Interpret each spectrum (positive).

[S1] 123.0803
(53.0388 3) | (55.0544 4) C4H7+ (loss of C4H4O) | (57.0700 3) C4H9+ (loss of C4H2O) | (67.0542 22) C5H7+ (loss of C3H4O) | (72.9370 3) | (77.0386 2) | (79.0543 15) C6H7+ (loss of C2H4O) | (80.0495 24) | (81.0700 67) C6H9+ (loss of C2H2O) | (90.9476 3) | (93.0699 4) C7H9+ (loss of CH2O) | (95.0493 13) C6H7O+ (loss of C2H4) | (95.0856 18) C7H11+ (loss of CO) | (96.0445 10) | (105.0447 4) | (105.0699 3) | (108.0570 5) | (123.0805 100) C8H11O+ precursor
Result: C8H11O+; most likely C8H10O as [M+H]+. No structure assigned. Likely class: Phenols. Estimated probability 0.94. tR 6.2 min. Energy setting: 60.
Possible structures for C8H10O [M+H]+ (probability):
- 3,4-Xylenol, Cc1ccc(O)cc1C: 0.06
- 2-Methylbenzyl alcohol, Cc1ccccc1CO: 0.04
- 2,4-dimethylphenol, Cc1ccc(O)c(C)c1: 0.04
- 4-Ethylphenol, CCc1ccc(O)cc1: 0.04
- 2,6-Xylenol, Cc1cccc(C)c1O: 0.04
- none of these: 0.78

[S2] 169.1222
(60.9382 13) | (67.0543 22) C5H7+ (loss of C5H10O2) | (79.0543 20) C6H7+ (loss of C4H10O2) | (81.0700 69) C6H9+ (loss of C4H8O2) | (91.0543 49) C7H7+ (loss of C3H10O2) | (93.0700 47) C7H9+ (loss of C3H8O2) | (95.0492 21) C6H7O+ (loss of C4H10O) | (95.0856 12) C7H11+ (loss of C3H6O2) | (104.9634 10) | (105.0449 10) | (105.0700 21) C8H9+ (loss of C2H8O2) | (107.0856 100) C8H11+ (loss of C2H6O2) | (108.9592 14) | (109.0650 27) C7H9O+ (loss of C3H8O) | (109.1014 23) C8H13+ (loss of C2H4O2) | (123.0806 18) C8H11O+ (loss of C2H6O) | (123.1169 58) C9H15+ (loss of CH2O2) | (151.1120 13) C10H15O+ (loss of H2O)
Result: C10H17O2+; most likely C10H16O2 as [M+H]+. No structure assigned. Estimated probability 0.93. tR 6.0 min. Energy setting: 60.

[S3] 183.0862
(55.0181 6) C3H3O+ (loss of C3H12O5) | (55.0544 9) C4H7+ (loss of C2H8O6) | (56.9424 10) | (57.0337 17) C3H5O+ (loss of C3H10O5) | (61.0286 16) C2H5O2+ (loss of C4H10O4) | (69.0336 100) C4H5O+ (loss of C2H10O5) | (71.0492 7) C4H7O+ (loss of C2H8O5) | (72.9372 6) | (73.0285 6) C3H5O2+ (loss of C3H10O4) | (81.0335 9) C5H5O+ (loss of CH10O5) | (83.0492 32) C5H7O+ (loss of CH8O5) | (85.0285 27) C4H5O2+ (loss of C2H10O4) | (87.0442 9) C4H7O2+ (loss of C2H8O4) | (99.0441 10) C5H7O2+ (loss of CH8O4) | (104.9635 6) | (111.0442 17) C6H7O2+ (loss of H8O4) | (123.0804 6) | (129.0546 13) C6H9O3+ (loss of 3 H2O)
Result: Tentative: Mannitol (C6H14O6, [M+H]+), OCC(O)C(O)C(O)C(O)CO, or a close isomer. Compound class: Organooxygen compounds. tR 6.8 min. Energy setting: 60.

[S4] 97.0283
(53.0024 3) C3HO+ (loss of C2H4O) | (55.0180 2) C3H3O+ (loss of C2H2O) | (55.0544 2) | (64.9273 1) | (68.9971 1) | (69.0336 35) C4H5O+ (loss of CO) | (69.0701 3) | (70.0286 1) | (71.0129 17) C3H3O2+ (loss of C2H2) | (79.0543 3) | (97.0286 100) C5H5O2+ precursor
Result: The ion is C5H5O2+. Estimated probability 1.00. tR 6.4 min. Energy setting: 60.

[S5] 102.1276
(56.0495 1) | (57.0701 4) C4H9+ (loss of C2H7N) | (58.0653 15) C3H8N+ (loss of C3H8) | (61.0285 1) | (72.0808 5) C4H10N+ (loss of C2H6) | (74.0601 3) | (74.0965 22) C4H12N+ (loss of C2H4) | (85.0283 1) | (102.1278 100) C6H16N+ precursor
Result: The ion is C6H16N+. Likely class: Organonitrogen compounds. Estimated probability 1.00. tR 6.7 min. Energy setting: 60.

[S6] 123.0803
(55.0544 2) C4H7+ (loss of C4H4O) | (57.0700 1) | (65.0386 1) | (67.0543 10) C5H7+ (loss of C3H4O) | (69.0334 1) | (77.0385 1) | (79.0543 6) C6H7+ (loss of C2H4O) | (80.0495 4) | (81.0699 24) C6H9+ (loss of C2H2O) | (93.0700 2) C7H9+ (loss of CH2O) | (95.0492 4) C6H7O+ (loss of C2H4) | (95.0855 6) C7H11+ (loss of CO) | (96.0444 2) | (105.0447 1) | (105.0699 2) C8H9+ (loss of H2O) | (107.0491 1) | (108.0571 2) | (123.0806 100) C8H11O+ precursor
Result: C8H11O+; most likely C8H10O as [M+H]+. No structure assigned. Likely class: Phenols. Estimated probability 0.95. tR 6.1 min. Energy setting: 60.
Possible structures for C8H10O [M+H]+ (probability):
- 3,4-Xylenol, Cc1ccc(O)cc1C: 0.06
- 2-Methylbenzyl alcohol, Cc1ccccc1CO: 0.04
- 2,4-dimethylphenol, Cc1ccc(O)c(C)c1: 0.04
- 4-Ethylphenol, CCc1ccc(O)cc1: 0.04
- 2,6-Xylenol, Cc1cccc(C)c1O: 0.04
- none of these: 0.78

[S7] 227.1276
(67.0543 12) C5H7+ (loss of C7H12O4) | (79.0543 10) C6H7+ (loss of C6H12O4) | (81.0700 9) C6H9+ (loss of C6H10O4) | (91.0543 11) C7H7+ (loss of C5H12O4) | (93.0700 11) C7H9+ (loss of C5H10O4) | (95.0492 11) C6H7O+ (loss of C6H12O3) | (95.0857 7) C7H11+ (loss of C5H8O4) | (105.0700 16) C8H9+ (loss of C4H10O4) | (107.0856 10) C8H11+ (loss of C4H8O4) | (109.0650 20) C7H9O+ (loss of C5H10O3) | (113.0598 8) C6H9O2+ (loss of C6H10O2) | (121.1013 30) C9H13+ (loss of C3H6O4) | (123.0806 100) C8H11O+ (loss of C4H8O3) | (135.0807 9) C9H11O+ (loss of C3H8O3) | (149.0962 21) C10H13O+ (loss of C2H6O3) | (163.1117 8) C11H15O+ (loss of CH2O2 + H2O) | (169.0861 17) C9H13O3+ (loss of C3H6O) | (191.1067 8) C12H15O2+ (loss of 2 H2O)
Result: C12H19O4+; most likely C12H18O4 as [M+H]+. No structure assigned. Estimated probability 0.83. tR 6.5 min. Energy setting: 60.

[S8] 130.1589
(55.0545 8) C4H7+ (loss of C4H13N) | (56.0578 8) | (56.9648 2) | (57.0701 37) C4H9+ (loss of C4H11N) | (57.9348 5) | (58.9426 3) | (69.0699 20) C5H9+ (loss of C3H11N) | (70.0733 35) | (72.0806 2) | (74.0965 28) C4H12N+ (loss of C4H8) | (75.9458 1) | (84.0444 11) | (84.0810 6) | (84.0892 1) | (86.0317 2) | (116.9720 10) | (117.9797 6) | (130.1592 100) C8H20N+ precursor
Result: The ion is C8H20N+. Likely class: Organonitrogen compounds. Estimated probability 0.99. tR 6.6 min. Energy setting: 60.

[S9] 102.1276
(56.0495 1) | (57.0701 3) C4H9+ (loss of C2H7N) | (58.0653 12) C3H8N+ (loss of C3H8) | (60.0443 1) | (61.0285 1) | (72.0808 4) C4H10N+ (loss of C2H6) | (74.0600 2) | (74.0965 21) C4H12N+ (loss of C2H4) | (85.0283 1) | (102.1278 100) C6H16N+ precursor
Result: The ion is C6H16N+. Likely class: Organonitrogen compounds. Estimated probability 1.00. tR 6.4 min. Energy setting: 60.

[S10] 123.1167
(55.0543 8) C4H7+ (loss of C5H8) | (57.0700 6) C4H9+ (loss of C5H6) | (60.9380 4) | (67.0543 37) C5H7+ (loss of C4H8) | (77.0386 4) | (79.0543 31) C6H7+ (loss of C3H8) | (80.0495 40) | (81.0700 100) C6H9+ (loss of C3H6) | (91.0388 4) | (93.0699 5) C7H9+ (loss of C2H6) | (95.0492 21) | (95.0856 26) C7H11+ (loss of C2H4) | (96.0443 18) | (105.0448 8) | (105.0702 7) | (106.9436 4) | (108.0569 8) | (123.1168 39) C9H15+ precursor
Result: The ion is C9H15+. Estimated probability 1.00. tR 6.8 min. Energy setting: 60.

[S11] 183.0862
(55.0181 5) C3H3O+ (loss of C3H12O5) | (55.0544 9) C4H7+ (loss of C2H8O6) | (56.9424 10) | (57.0337 17) C3H5O+ (loss of C3H10O5) | (61.0285 16) C2H5O2+ (loss of C4H10O4) | (69.0336 100) C4H5O+ (loss of C2H10O5) | (71.0492 7) C4H7O+ (loss of C2H8O5) | (72.9372 6) | (73.0285 7) C3H5O2+ (loss of C3H10O4) | (81.0336 9) C5H5O+ (loss of CH10O5) | (83.0492 31) C5H7O+ (loss of CH8O5) | (85.0285 24) C4H5O2+ (loss of C2H10O4) | (87.0442 10) C4H7O2+ (loss of C2H8O4) | (99.0442 10) C5H7O2+ (loss of CH8O4) | (104.9632 6) | (111.0441 19) C6H7O2+ (loss of H8O4) | (123.0805 7) | (129.0547 18) C6H9O3+ (loss of 3 H2O)
Result: Level 3: C6H14O6 | [M+H]+ | Mannitol or isomer | OCC(O)C(O)C(O)C(O)CO. Compound class: Organooxygen compounds. tR 6.5 min. Energy setting: 60.

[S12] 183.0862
(55.0545 8) C4H7+ (loss of C2H8O6) | (56.9424 8) | (57.0337 17) C3H5O+ (loss of C3H10O5) | (61.0286 16) C2H5O2+ (loss of C4H10O4) | (67.0543 8) C5H7+ (loss of CH8O6) | (69.0336 100) C4H5O+ (loss of C2H10O5) | (71.0492 8) C4H7O+ (loss of C2H8O5) | (73.0285 7) C3H5O2+ (loss of C3H10O4) | (81.0337 9) C5H5O+ (loss of CH10O5) | (83.0492 32) C5H7O+ (loss of CH8O5) | (85.0285 27) C4H5O2+ (loss of C2H10O4) | (87.0442 10) C4H7O2+ (loss of C2H8O4) | (95.0856 11) | (99.0442 10) C5H7O2+ (loss of CH8O4) | (104.9635 8) | (111.0442 17) C6H7O2+ (loss of H8O4) | (123.0806 26) | (129.0548 16) C6H9O3+ (loss of 3 H2O)
Result: C6H14O6, [M+H]+: Mannitol or an isomer (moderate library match). OC(CO)C(O)C(O)C(O)CO. Class: Organic oxygen compounds / Organooxygen compounds. tR 6.2 min. Energy setting: 60.

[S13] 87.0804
(53.0024 7) | (55.0179 3) | (55.0545 19) C4H7+ (loss of CH4O) | (59.0493 12) C3H7O+ (loss of C2H4) | (67.0545 3) | (69.0335 15) | (69.0700 100) C5H9+ (loss of H2O) | (87.0805 39) C5H11O+ precursor
Result: C5H11O+; most likely C5H10O as [M+H]+. No structure assigned. Estimated probability 0.97. tR 6.4 min. Energy setting: 60.
Possible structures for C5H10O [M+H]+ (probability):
- Cyclopentanol, OC1CCCC1: 0.25
- 2-Methyltetrahydrofuran, CC1CCCO1: 0.05
- Isoprenol, C=C(C)CCO: 0.04
- Tetrahydropyran, C1CCOCC1: 0.03
- none of these: 0.63

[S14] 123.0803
(55.0543 4) C4H7+ (loss of C4H4O) | (57.0700 2) C4H9+ (loss of C4H2O) | (59.9304 2) | (60.9382 2) | (67.0542 18) C5H7+ (loss of C3H4O) | (69.0698 2) C5H9+ (loss of C3H2O) | (79.0543 14) C6H7+ (loss of C2H4O) | (80.0495 23) | (81.0699 45) C6H9+ (loss of C2H2O) | (93.0699 3) C7H9+ (loss of CH2O) | (95.0492 11) C6H7O+ (loss of C2H4) | (95.0855 12) C7H11+ (loss of CO) | (96.0445 8) | (105.0447 4) | (105.0701 2) C8H9+ (loss of H2O) | (108.0568 3) | (108.9592 2) | (123.0805 100) C8H11O+ precursor
Result: C8H11O+; most likely C8H10O as [M+H]+. No structure assigned. Estimated probability 0.94. tR 6.5 min. Energy setting: 60.
Possible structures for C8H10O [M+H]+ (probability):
- 4-Ethylphenol, CCc1ccc(O)cc1: 0.07
- 1-Phenylethanol, CC(O)c1ccccc1: 0.07
- 2-Ethylphenol, CCc1ccccc1O: 0.04
- 2-Methylbenzyl alcohol, Cc1ccccc1CO: 0.03
- none of these: 0.79

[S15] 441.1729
(79.0543 2) | (131.0191 2) | (193.1205 2) | (271.0425 2) | (289.0547 3) | (342.0161 2) | (355.1745 13) C18H27O7+ (loss of CH3NaO3) | (397.1388 2) | (397.1836 87) C18H30NaO8+ (loss of CO2) | (397.2380 2) | (406.1223 2) | (441.1734 100) C19H30NaO10+ precursor
Result: C19H30NaO10+; most likely C19H30O10 as [M+Na]+. No structure assigned. Estimated probability 0.97. tR 6.4 min. Energy setting: 60.

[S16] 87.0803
(51.8946 2) | (53.0025 6) | (55.0181 4) | (55.0544 18) C4H7+ (loss of CH4O) | (59.0492 12) C3H7O+ (loss of C2H4) | (67.0542 4) | (69.0335 14) | (69.0699 100) C5H9+ (loss of H2O) | (75.0922 3) | (87.0805 45) C5H11O+ precursor
Result: C5H11O+; most likely C5H10O as [M+H]+. No structure assigned. Estimated probability 0.97. tR 6.6 min. Energy setting: 60.
Possible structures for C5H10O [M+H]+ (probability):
- Cyclopentanol, OC1CCCC1: 0.25
- 2-Methyltetrahydrofuran, CC1CCCO1: 0.05
- Isoprenol, C=C(C)CCO: 0.04
- Tetrahydropyran, C1CCOCC1: 0.03
- none of these: 0.63

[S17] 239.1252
(67.0543 9) C5H7+ (loss of C6H13NaO4) | (69.0335 9) C4H5O+ (loss of C7H15NaO3) | (79.0543 13) C6H7+ (loss of C5H13NaO4) | (81.0700 14) C6H9+ (loss of C5H11NaO4) | (89.0599 11) C4H9O2+ (loss of C7H11NaO2) | (91.0546 21) C7H7+ (loss of C4H13NaO4) | (93.0700 11) C7H9+ (loss of C4H11NaO4) | (95.0856 16) C7H11+ (loss of C4H9NaO4) | (105.0700 13) C8H9+ (loss of C3H11NaO4) | (119.0859 13) C9H11+ (loss of C2H9NaO4) | (121.1015 9) C9H13+ (loss of C2H7NaO4) | (123.0420 20) C5H8NaO2+ (loss of C6H12O2) | (123.0806 41) C8H11O+ (loss of C3H9NaO3) | (125.0209 11) C4H6NaO3+ (loss of C7H14O) | (165.0889 100) C8H14NaO2+ (loss of C3H6O2) | (179.1065 10) C11H15O2+ (loss of H5NaO2) | (181.0855 19) | (239.1256 29) C11H20NaO4+ precursor
Result: The ion is C11H20NaO4+. Another ion of the same compound would help confirm this. Estimated probability 0.98. tR 5.9 min. Energy setting: 60.

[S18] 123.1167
(53.0388 3) | (55.0545 6) C4H7+ (loss of C5H8) | (57.0700 4) | (67.0543 26) C5H7+ (loss of C4H8) | (69.0698 3) | (72.9371 3) | (79.0543 22) C6H7+ (loss of C3H8) | (80.0495 21) | (81.0700 100) C6H9+ (loss of C3H6) | (90.9478 3) | (93.0699 4) C7H9+ (loss of C2H6) | (95.0492 12) | (95.0856 20) C7H11+ (loss of C2H4) | (96.0444 8) | (105.0449 4) | (105.0700 3) | (108.0572 4) | (123.1169 36) C9H15+ precursor
Result: The ion is C9H15+. Estimated probability 1.00. tR 6.4 min. Energy setting: 60.

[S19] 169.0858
(59.9304 9) | (60.9382 16) | (67.0543 15) C5H7+ (loss of C4H6O3) | (70.0652 10) | (79.0542 41) C6H7+ (loss of C3H6O3) | (81.0699 85) C6H9+ (loss of C3H4O3) | (91.0544 13) C7H7+ (loss of C2H6O3) | (93.0700 15) C7H9+ (loss of C2H4O3) | (95.0491 12) C6H7O+ (loss of C3H6O2) | (95.0855 10) C7H11+ (loss of C2H2O3) | (106.9437 10) | (107.0857 26) C8H11+ (loss of CH2O3) | (108.9594 18) | (109.0649 100) C7H9O+ (loss of C2H4O2) | (109.1013 11) | (111.0443 13) C6H7O2+ (loss of C3H6O) | (123.0805 78) C8H11O+ (loss of CH2O2) | (123.1168 17)
Result: C9H13O3+; most likely C9H12O3 as [M+H]+. No structure assigned. Estimated probability 0.82. tR 6.3 min. Energy setting: 60.

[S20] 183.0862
(55.0181 6) C3H3O+ (loss of C3H12O5) | (55.0545 7) C4H7+ (loss of C2H8O6) | (56.9424 11) | (57.0337 19) C3H5O+ (loss of C3H10O5) | (61.0285 15) C2H5O2+ (loss of C4H10O4) | (69.0335 100) C4H5O+ (loss of C2H10O5) | (71.0492 8) C4H7O+ (loss of C2H8O5) | (73.0285 7) C3H5O2+ (loss of C3H10O4) | (81.0336 9) C5H5O+ (loss of CH10O5) | (83.0492 31) C5H7O+ (loss of CH8O5) | (85.0285 23) C4H5O2+ (loss of C2H10O4) | (87.0441 9) C4H7O2+ (loss of C2H8O4) | (98.9842 16) | (99.0441 10) C5H7O2+ (loss of CH8O4) | (104.9633 7) | (111.0442 18) C6H7O2+ (loss of H8O4) | (123.0806 7) | (129.0547 15) C6H9O3+ (loss of 3 H2O)
Result: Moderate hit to Mannitol, OCC(O)C(O)C(O)C(O)CO; C6H14O6 as [M+H]+. The formula is firmer than the structure. Compound class: Organooxygen compounds. tR 6.0 min. Energy setting: 60.

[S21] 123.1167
(55.0544 5) C4H7+ (loss of C5H8) | (57.0699 3) | (65.0386 4) | (67.0543 32) C5H7+ (loss of C4H8) | (72.9371 6) | (77.0387 3) | (79.0543 26) C6H7+ (loss of C3H8) | (80.0495 25) | (81.0700 100) C6H9+ (loss of C3H6) | (90.9479 4) | (93.0701 6) C7H9+ (loss of C2H6) | (95.0492 14) | (95.0856 24) C7H11+ (loss of C2H4) | (96.0446 9) | (105.0448 6) | (105.0700 3) | (108.0571 4) | (123.1169 42) C9H15+ precursor
Result: The ion is C9H15+. Estimated probability 1.00. tR 6.2 min. Energy setting: 60.

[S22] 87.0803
(53.0024 3) | (55.0545 18) C4H7+ (loss of CH4O) | (59.0492 10) C3H7O+ (loss of C2H4) | (67.0543 3) | (69.0336 14) | (69.0700 100) C5H9+ (loss of H2O) | (82.1111 3) | (87.0806 44) C5H11O+ precursor
Result: C5H11O+; most likely C5H10O as [M+H]+. No structure assigned. Estimated probability 0.98. tR 6.7 min. Energy setting: 60.
Possible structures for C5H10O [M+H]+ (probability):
- Cyclopentanol, OC1CCCC1: 0.25
- 2-Methyltetrahydrofuran, CC1CCCO1: 0.05
- Isoprenol, C=C(C)CCO: 0.04
- Tetrahydropyran, C1CCOCC1: 0.03
- none of these: 0.63

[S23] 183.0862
(55.0181 5) C3H3O+ (loss of C3H12O5) | (55.0545 9) C4H7+ (loss of C2H8O6) | (56.9424 7) | (57.0337 19) C3H5O+ (loss of C3H10O5) | (61.0285 16) C2H5O2+ (loss of C4H10O4) | (69.0336 100) C4H5O+ (loss of C2H10O5) | (71.0492 7) C4H7O+ (loss of C2H8O5) | (72.9372 5) | (73.0284 5) C3H5O2+ (loss of C3H10O4) | (81.0336 9) C5H5O+ (loss of CH10O5) | (83.0492 30) C5H7O+ (loss of CH8O5) | (85.0285 26) C4H5O2+ (loss of C2H10O4) | (87.0441 10) C4H7O2+ (loss of C2H8O4) | (98.9843 4) | (99.0442 12) C5H7O2+ (loss of CH8O4) | (111.0442 17) C6H7O2+ (loss of H8O4) | (123.0807 6) | (129.0547 15) C6H9O3+ (loss of 3 H2O)
Result: C6H14O6, [M+H]+: Mannitol or an isomer (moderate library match). OCC(O)C(O)C(O)C(O)CO. (Organic oxygen compounds > Organooxygen compounds). tR 6.3 min. Energy setting: 60.

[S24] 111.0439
(53.0388 5) C4H5+ (loss of C2H2O2) | (55.0181 10) C3H3O+ (loss of C3H4O) | (55.0545 38) C4H7+ (loss of C2O2) | (65.0385 9) C5H5+ (loss of CH2O2) | (67.0541 4) C5H7+ (loss of CO2) | (68.0257 12) | (69.0335 12) C4H5O+ (loss of C2H2O) | (69.0699 15) | (78.9943 8) | (83.0492 34) C5H7O+ (loss of CO) | (83.0855 6) | (91.0542 5) | (93.0700 12) | (94.0288 5) | (95.0128 24) C5H3O2+ (loss of CH4) | (95.0491 5) | (96.0205 17) C5H4O2+• | (111.0441 100) C6H7O2+ precursor
Result: The ion is C6H7O2+. Estimated probability 1.00. tR 6.5 min. Energy setting: 60.

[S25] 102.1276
(56.0497 1) | (57.0701 4) C4H9+ (loss of C2H7N) | (58.0653 14) C3H8N+ (loss of C3H8) | (60.0444 1) | (72.0808 4) C4H10N+ (loss of C2H6) | (74.0602 2) | (74.0965 20) C4H12N+ (loss of C2H4) | (84.0446 1) | (85.0285 1) | (102.1279 100) C6H16N+ precursor
Result: The ion is C6H16N+. Likely class: Organonitrogen compounds. Estimated probability 1.00. tR 6.2 min. Energy setting: 60.

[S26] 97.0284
(51.0232 1) | (53.0023 2) C3HO+ (loss of C2H4O) | (55.0180 2) C3H3O+ (loss of C2H2O) | (55.0545 1) | (64.9273 1) | (67.0540 1) | (69.0336 33) C4H5O+ (loss of CO) | (69.0698 2) | (70.0289 1) | (71.0128 16) C3H3O2+ (loss of C2H2) | (79.0543 2) | (97.0285 100) C5H5O2+ precursor
Result: The ion is C5H5O2+. Estimated probability 1.00. tR 6.0 min. Energy setting: 60.

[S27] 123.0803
(55.0545 3) C4H7+ (loss of C4H4O) | (65.0386 2) C5H5+ (loss of C3H6O) | (67.0543 15) C5H7+ (loss of C3H4O) | (69.0334 2) C4H5O+ (loss of C4H6) | (72.9370 2) | (77.0386 2) C6H5+ (loss of C2H6O) | (79.0543 11) C6H7+ (loss of C2H4O) | (80.0495 15) | (81.0700 33) C6H9+ (loss of C2H2O) | (93.0700 2) C7H9+ (loss of CH2O) | (95.0493 7) C6H7O+ (loss of C2H4) | (95.0857 10) C7H11+ (loss of CO) | (96.0445 6) | (105.0450 3) | (105.0699 2) C8H9+ (loss of H2O) | (108.0571 2) | (108.9588 2) | (123.0806 100) C8H11O+ precursor
Result: C8H11O+; most likely C8H10O as [M+H]+. No structure assigned. Estimated probability 0.94. tR 6.4 min. Energy setting: 60.
Possible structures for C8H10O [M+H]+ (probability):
- 4-Ethylphenol, CCc1ccc(O)cc1: 0.07
- 1-Phenylethanol, CC(O)c1ccccc1: 0.07
- 2-Ethylphenol, CCc1ccccc1O: 0.04
- 2-Methylbenzyl alcohol, Cc1ccccc1CO: 0.03
- none of these: 0.79

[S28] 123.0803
(55.0543 3) C4H7+ (loss of C4H4O) | (57.0700 2) | (59.9302 2) | (60.9380 2) | (67.0543 16) C5H7+ (loss of C3H4O) | (79.0543 11) C6H7+ (loss of C2H4O) | (80.0495 17) | (81.0700 39) C6H9+ (loss of C2H2O) | (93.0698 2) C7H9+ (loss of CH2O) | (95.0493 8) C6H7O+ (loss of C2H4) | (95.0856 11) C7H11+ (loss of CO) | (96.0444 6) | (105.0448 3) | (105.0698 3) C8H9+ (loss of H2O) | (106.9436 2) | (108.0573 4) | (108.9592 2) | (123.0806 100) C8H11O+ precursor
Result: C8H11O+; most likely C8H10O as [M+H]+. No structure assigned. Estimated probability 0.94. tR 6.7 min. Energy setting: 60.
Possible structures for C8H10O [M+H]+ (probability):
- 4-Ethylphenol, CCc1ccc(O)cc1: 0.13
- 1-Phenylethanol, CC(O)c1ccccc1: 0.07
- 2-Ethylphenol, CCc1ccccc1O: 0.04
- 2-Methylbenzyl alcohol, Cc1ccccc1CO: 0.03
- none of these: 0.73

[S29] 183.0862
(55.0181 6) C3H3O+ (loss of C3H12O5) | (55.0545 9) C4H7+ (loss of C2H8O6) | (56.9424 7) | (57.0337 18) C3H5O+ (loss of C3H10O5) | (61.0285 15) C2H5O2+ (loss of C4H10O4) | (67.0543 4) C5H7+ (loss of CH8O6) | (69.0336 100) C4H5O+ (loss of C2H10O5) | (71.0492 7) C4H7O+ (loss of C2H8O5) | (73.0285 7) C3H5O2+ (loss of C3H10O4) | (81.0336 10) C5H5O+ (loss of CH10O5) | (83.0492 29) C5H7O+ (loss of CH8O5) | (85.0285 26) C4H5O2+ (loss of C2H10O4) | (87.0441 11) C4H7O2+ (loss of C2H8O4) | (99.0442 11) C5H7O2+ (loss of CH8O4) | (104.9633 4) | (111.0442 18) C6H7O2+ (loss of H8O4) | (123.0805 6) | (129.0547 16) C6H9O3+ (loss of 3 H2O)
Result: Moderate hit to Mannitol, OCC(O)C(O)C(O)C(O)CO; C6H14O6 as [M+H]+. The formula is firmer than the structure. Class: Organooxygen compounds. tR 6.6 min. Energy setting: 60.

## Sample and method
Organism or sample type: Cormus domestica
Acquired on: Thermo Q Exactive Orbitrap
Method: positive mode, data-dependent top5 MS2
Extract: ethanol:water 4:1
Material: fruit
Time: T3 (ripening stage 3)
Run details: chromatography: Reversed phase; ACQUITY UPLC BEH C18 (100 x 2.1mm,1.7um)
Study: Metabolomics analysis of Cormus domestica (L.) fruits and the valorisation of an ethnobotanical heritage of culinary and medicinal uses in Italy
Accession: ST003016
